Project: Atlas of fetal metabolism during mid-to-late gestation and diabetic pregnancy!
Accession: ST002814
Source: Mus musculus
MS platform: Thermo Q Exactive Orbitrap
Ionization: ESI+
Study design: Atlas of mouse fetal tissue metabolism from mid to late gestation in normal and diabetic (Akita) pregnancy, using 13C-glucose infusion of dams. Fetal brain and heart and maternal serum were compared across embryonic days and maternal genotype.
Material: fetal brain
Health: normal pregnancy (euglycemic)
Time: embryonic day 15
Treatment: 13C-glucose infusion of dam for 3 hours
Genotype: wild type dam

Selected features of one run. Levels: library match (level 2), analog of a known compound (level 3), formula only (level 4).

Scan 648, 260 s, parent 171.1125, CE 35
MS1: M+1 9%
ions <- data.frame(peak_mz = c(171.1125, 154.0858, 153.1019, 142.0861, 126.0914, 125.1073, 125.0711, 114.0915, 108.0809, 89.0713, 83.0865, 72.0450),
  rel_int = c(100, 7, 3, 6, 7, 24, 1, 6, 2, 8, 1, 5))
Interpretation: Composition C8H15N2O2+; not identified further. (p = 0.99).
Ranked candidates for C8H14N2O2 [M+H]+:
  1,5-diazecane-2,6-dione, O=C1CCCCNC(=O)CCN1: 10%
  other: 90%
Fragment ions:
  m/z 171.1125 precursor
  m/z 154.0858 C8H12NO2+
  m/z 153.1019 C8H13N2O+
  m/z 142.0861 C7H12NO2+
  m/z 126.0914 C7H12NO+
  m/z 125.1073 C7H13N2+
  m/z 125.0711 C6H9N2O+
  m/z 114.0915 C6H12NO+
  m/z 108.0809 C7H10N+
  m/z 89.0713 C3H9N2O+
  m/z 83.0865 C6H11+
  m/z 72.0450 C3H6NO+

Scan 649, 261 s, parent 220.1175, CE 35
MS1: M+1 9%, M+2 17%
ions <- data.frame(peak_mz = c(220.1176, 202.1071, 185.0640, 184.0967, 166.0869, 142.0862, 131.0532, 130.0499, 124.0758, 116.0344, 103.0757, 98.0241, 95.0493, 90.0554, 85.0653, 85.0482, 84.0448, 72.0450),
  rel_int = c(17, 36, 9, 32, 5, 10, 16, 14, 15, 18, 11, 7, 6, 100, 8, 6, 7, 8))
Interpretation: [M+H]+ of pantothenic acid (C9H17NO5); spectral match. CC(C)(CO)C(O)C(=O)NCCC(=O)O Stereochemistry is not determined.
Fragment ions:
  m/z 220.1176 precursor
  m/z 202.1071 C9H16NO4+
  m/z 184.0967 C9H14NO3+
  m/z 166.0869 C9H12NO2+
  m/z 142.0862 C7H12NO2+
  m/z 124.0758 C7H10NO+
  m/z 116.0344 C4H6NO3+ (piece *C(=O)NCCC(=O)O)
  m/z 103.0757 C5H11O2+ (piece *C(O)C(C)(C)CO)
  m/z 98.0241 C4H4NO2+
  m/z 95.0493 C6H7O+
  m/z 90.0554 C3H8NO2+
  m/z 85.0653 C5H9O+
  m/z 72.0450 C3H6NO+

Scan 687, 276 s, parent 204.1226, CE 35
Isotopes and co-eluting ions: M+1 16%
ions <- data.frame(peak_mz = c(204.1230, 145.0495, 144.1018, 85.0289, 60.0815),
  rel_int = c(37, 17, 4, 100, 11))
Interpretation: Composition C9H18NO4+; not identified further. Likely class: Carboxylic acids and derivatives. (p = 1.00).
Fragment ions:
  m/z 204.1230 precursor
  m/z 145.0495 C6H9O4+
  m/z 144.1018 C7H14NO2+
  m/z 85.0289 C4H5O2+
  m/z 60.0815 C3H10N+

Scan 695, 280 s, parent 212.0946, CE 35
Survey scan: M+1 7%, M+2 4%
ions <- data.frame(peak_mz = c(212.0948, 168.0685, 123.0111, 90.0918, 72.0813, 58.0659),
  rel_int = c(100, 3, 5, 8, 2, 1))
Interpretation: Composition C7H18NO4S+; not identified further. (p = 1.00).
Fragment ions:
  m/z 212.0948 precursor
  m/z 168.0685 C5H14NO3S+
  m/z 123.0111 C3H7O3S+
  m/z 90.0918 C4H12NO+
  m/z 72.0813 C4H10N+
  m/z 58.0659 C3H8N+

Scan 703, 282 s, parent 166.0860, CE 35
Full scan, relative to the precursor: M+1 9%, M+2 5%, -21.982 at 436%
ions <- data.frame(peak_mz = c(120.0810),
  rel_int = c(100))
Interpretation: Best structure, with high confidence: Phenylalanine, NC(Cc1ccccc1)C(=O)O (C9H11NO2, [M+H]+). (p = 0.93).
Ranked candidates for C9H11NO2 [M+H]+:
  Phenylalanine, NC(Cc1ccccc1)C(=O)O: 93%
  other: 7%
Fragment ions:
  m/z 120.0810 C8H10N+ phenylalanine immonium

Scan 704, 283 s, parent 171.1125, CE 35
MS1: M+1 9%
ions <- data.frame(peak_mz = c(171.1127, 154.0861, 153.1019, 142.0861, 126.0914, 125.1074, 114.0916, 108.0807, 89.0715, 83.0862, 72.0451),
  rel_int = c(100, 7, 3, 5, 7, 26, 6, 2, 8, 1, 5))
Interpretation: Composition C8H15N2O2+; not identified further. (p = 0.99).
Ranked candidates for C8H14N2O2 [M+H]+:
  1,5-diazecane-2,6-dione, O=C1CCCCNC(=O)CCN1: 10%
  other: 90%
Fragment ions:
  m/z 171.1127 precursor
  m/z 154.0861 C8H12NO2+
  m/z 153.1019 C8H13N2O+
  m/z 142.0861 C7H12NO2+
  m/z 126.0914 C7H12NO+
  m/z 125.1074 C7H13N2+
  m/z 114.0916 C6H12NO+
  m/z 108.0807 C7H10N+
  m/z 89.0715 C3H9N2O+
  m/z 83.0862 C6H11+
  m/z 72.0451 C3H6NO+

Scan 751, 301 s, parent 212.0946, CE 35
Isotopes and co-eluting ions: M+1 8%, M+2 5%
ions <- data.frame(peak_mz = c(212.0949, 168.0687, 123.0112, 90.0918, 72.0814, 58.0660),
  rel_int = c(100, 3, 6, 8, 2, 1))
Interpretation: Composition C7H18NO4S+; not identified further. (p = 1.00).
Fragment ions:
  m/z 212.0949 precursor
  m/z 168.0687 C5H14NO3S+
  m/z 123.0112 C3H7O3S+
  m/z 90.0918 C4H12NO+
  m/z 72.0814 C4H10N+
  m/z 58.0660 C3H8N+

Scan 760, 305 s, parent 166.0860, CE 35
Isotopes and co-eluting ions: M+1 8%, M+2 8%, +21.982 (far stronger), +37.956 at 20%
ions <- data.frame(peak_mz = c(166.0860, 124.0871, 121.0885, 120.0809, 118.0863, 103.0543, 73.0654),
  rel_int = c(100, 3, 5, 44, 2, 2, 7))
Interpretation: Best structure, with high confidence: Phenylalanine, NC(Cc1ccccc1)C(=O)O (C9H11NO2, [M+H]+). Likely class: Carboxylic acids and derivatives. (p = 0.90).
Ranked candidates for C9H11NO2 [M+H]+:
  Phenylalanine, NC(Cc1ccccc1)C(=O)O: 90%
  other: 10%
Fragment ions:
  m/z 166.0860 precursor
  m/z 121.0885 C8H11N+•
  m/z 120.0809 C8H10N+ phenylalanine immonium
  m/z 103.0543 C8H7+
  m/z 73.0654 C4H9O+

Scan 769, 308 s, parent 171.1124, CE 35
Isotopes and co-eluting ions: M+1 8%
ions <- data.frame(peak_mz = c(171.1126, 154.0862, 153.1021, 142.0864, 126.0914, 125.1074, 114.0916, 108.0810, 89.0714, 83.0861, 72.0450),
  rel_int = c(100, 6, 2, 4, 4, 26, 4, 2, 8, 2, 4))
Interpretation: Composition C8H15N2O2+; not identified further. (p = 0.99).
Ranked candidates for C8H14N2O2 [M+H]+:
  1,5-diazecane-2,6-dione, O=C1CCCCNC(=O)CCN1: 10%
  other: 90%
Fragment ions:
  m/z 171.1126 precursor
  m/z 154.0862 C8H12NO2+
  m/z 153.1021 C8H13N2O+
  m/z 142.0864 C7H12NO2+
  m/z 126.0914 C7H12NO+
  m/z 125.1074 C7H13N2+
  m/z 114.0916 C6H12NO+
  m/z 108.0810 C7H10N+
  m/z 89.0714 C3H9N2O+
  m/z 83.0861 C6H11+
  m/z 72.0450 C3H6NO+

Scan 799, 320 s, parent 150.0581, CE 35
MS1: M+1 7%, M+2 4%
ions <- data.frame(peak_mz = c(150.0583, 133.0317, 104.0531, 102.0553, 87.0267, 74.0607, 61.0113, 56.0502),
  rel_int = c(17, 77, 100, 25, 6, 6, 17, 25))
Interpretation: [M+H]+, C5H11NO2S, CSCCC(N)C(=O)O, Methionine [level 2] Isomers are not excluded.
Fragment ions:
  m/z 150.0583 precursor
  m/z 133.0317 C5H9O2S+
  m/z 104.0531 C4H10NS+
  m/z 102.0553 C4H8NO2+
  m/z 87.0267 C4H7S+
  m/z 74.0607 C3H8NO+
  m/z 61.0113 C2H5S+
  m/z 56.0502 C3H6N+

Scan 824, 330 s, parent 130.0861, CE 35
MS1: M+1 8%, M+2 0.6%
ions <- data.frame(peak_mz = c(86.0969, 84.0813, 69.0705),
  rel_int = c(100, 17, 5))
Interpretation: Composition C6H12NO2+; not identified further. (p = 1.00).
Fragment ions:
  m/z 86.0969 C5H12N+
  m/z 84.0813 C5H10N+
  m/z 69.0705 C5H9+

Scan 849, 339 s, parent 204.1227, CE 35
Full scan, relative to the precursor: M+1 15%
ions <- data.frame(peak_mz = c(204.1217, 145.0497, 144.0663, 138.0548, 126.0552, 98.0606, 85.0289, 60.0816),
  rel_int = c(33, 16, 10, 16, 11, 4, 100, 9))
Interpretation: Composition C9H18NO4+; not identified further. (p = 1.00).
Fragment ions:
  m/z 204.1217 precursor
  m/z 145.0497 C6H9O4+
  m/z 144.0663 C6H10NO3+
  m/z 138.0548 C7H8NO2+
  m/z 126.0552 C6H8NO2+
  m/z 98.0606 C5H8NO+
  m/z 85.0289 C4H5O2+
  m/z 60.0816 C3H10N+

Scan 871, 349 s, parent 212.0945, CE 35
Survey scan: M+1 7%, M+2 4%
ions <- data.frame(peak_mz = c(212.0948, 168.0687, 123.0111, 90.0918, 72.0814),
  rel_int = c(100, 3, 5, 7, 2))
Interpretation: Composition C7H18NO4S+; not identified further. (p = 1.00).
Ranked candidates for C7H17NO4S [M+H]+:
  C[N+](C)(CCO)CCCS(=O)(=O)[O-]: 30%
  other: 70%
Fragment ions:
  m/z 212.0948 precursor
  m/z 168.0687 C5H14NO3S+
  m/z 123.0111 C3H7O3S+
  m/z 90.0918 C4H12NO+
  m/z 72.0814 C4H10N+

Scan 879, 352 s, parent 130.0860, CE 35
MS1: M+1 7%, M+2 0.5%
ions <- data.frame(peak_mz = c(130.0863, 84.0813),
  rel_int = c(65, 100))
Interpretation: Likely formula C6H11NO2 ([M+H]+, ion C6H12NO2+). (p = 0.99).
Fragment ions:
  m/z 130.0863 precursor
  m/z 84.0813 C5H10N+

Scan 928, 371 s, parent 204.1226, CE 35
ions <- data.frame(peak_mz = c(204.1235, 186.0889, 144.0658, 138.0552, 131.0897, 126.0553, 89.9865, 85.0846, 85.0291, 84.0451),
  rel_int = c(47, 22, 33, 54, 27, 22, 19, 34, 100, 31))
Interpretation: Composition C9H18NO4+; not identified further. (p = 0.94).
Fragment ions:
  m/z 204.1235 precursor
  m/z 144.0658 C6H10NO3+
  m/z 138.0552 C7H8NO2+
  m/z 126.0553 C6H8NO2+
  m/z 85.0291 C4H5O2+
  m/z 84.0451 C4H6NO+

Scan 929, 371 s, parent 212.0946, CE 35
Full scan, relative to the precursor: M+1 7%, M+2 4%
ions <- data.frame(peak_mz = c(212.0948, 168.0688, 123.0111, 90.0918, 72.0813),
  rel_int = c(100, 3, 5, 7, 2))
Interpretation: Composition C7H18NO4S+; not identified further. (p = 1.00).
Ranked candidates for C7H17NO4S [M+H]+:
  C[N+](C)(CCO)CCCS(=O)(=O)[O-]: 30%
  other: 70%
Fragment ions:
  m/z 212.0948 precursor
  m/z 168.0688 C5H14NO3S+
  m/z 123.0111 C3H7O3S+
  m/z 90.0918 C4H12NO+
  m/z 72.0813 C4H10N+

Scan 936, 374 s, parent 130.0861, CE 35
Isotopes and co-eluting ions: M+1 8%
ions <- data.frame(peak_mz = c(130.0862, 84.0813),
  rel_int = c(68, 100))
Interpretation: Likely formula C6H11NO2 ([M+H]+, ion C6H12NO2+). (p = 0.97).
Fragment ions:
  m/z 130.0862 precursor
  m/z 84.0813 C5H10N+

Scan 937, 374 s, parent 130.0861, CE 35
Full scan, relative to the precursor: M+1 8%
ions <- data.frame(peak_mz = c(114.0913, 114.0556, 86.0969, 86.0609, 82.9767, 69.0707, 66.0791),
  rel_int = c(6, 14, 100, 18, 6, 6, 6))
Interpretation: Composition C6H12NO2+; not identified further. (p = 1.00).
Fragment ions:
  m/z 114.0556 C5H8NO2+
  m/z 86.0969 C5H12N+
  m/z 86.0609 C4H8NO+
  m/z 69.0707 C5H9+

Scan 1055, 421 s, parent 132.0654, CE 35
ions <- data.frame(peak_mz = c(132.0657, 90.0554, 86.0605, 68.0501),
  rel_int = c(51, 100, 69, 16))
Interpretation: Likely formula C5H9NO3 ([M+H]+, ion C5H10NO3+). (p = 0.99).
Ranked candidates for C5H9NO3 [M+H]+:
  N-acetylalanine, CC(=O)NC(C)C(=O)O: 42%
  other: 58%
Fragment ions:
  m/z 132.0657 precursor
  m/z 90.0554 C3H8NO2+
  m/z 86.0605 C4H8NO+
  m/z 68.0501 C4H6N+

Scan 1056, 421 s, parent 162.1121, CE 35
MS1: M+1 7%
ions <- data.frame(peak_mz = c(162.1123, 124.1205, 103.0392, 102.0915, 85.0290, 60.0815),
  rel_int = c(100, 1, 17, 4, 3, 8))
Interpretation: Composition C7H16NO3+; not identified further. (p = 1.00).
Fragment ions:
  m/z 162.1123 precursor
  m/z 103.0392 C4H7O3+
  m/z 102.0915 C5H12NO+
  m/z 85.0290 C4H5O2+
  m/z 60.0815 C3H10N+
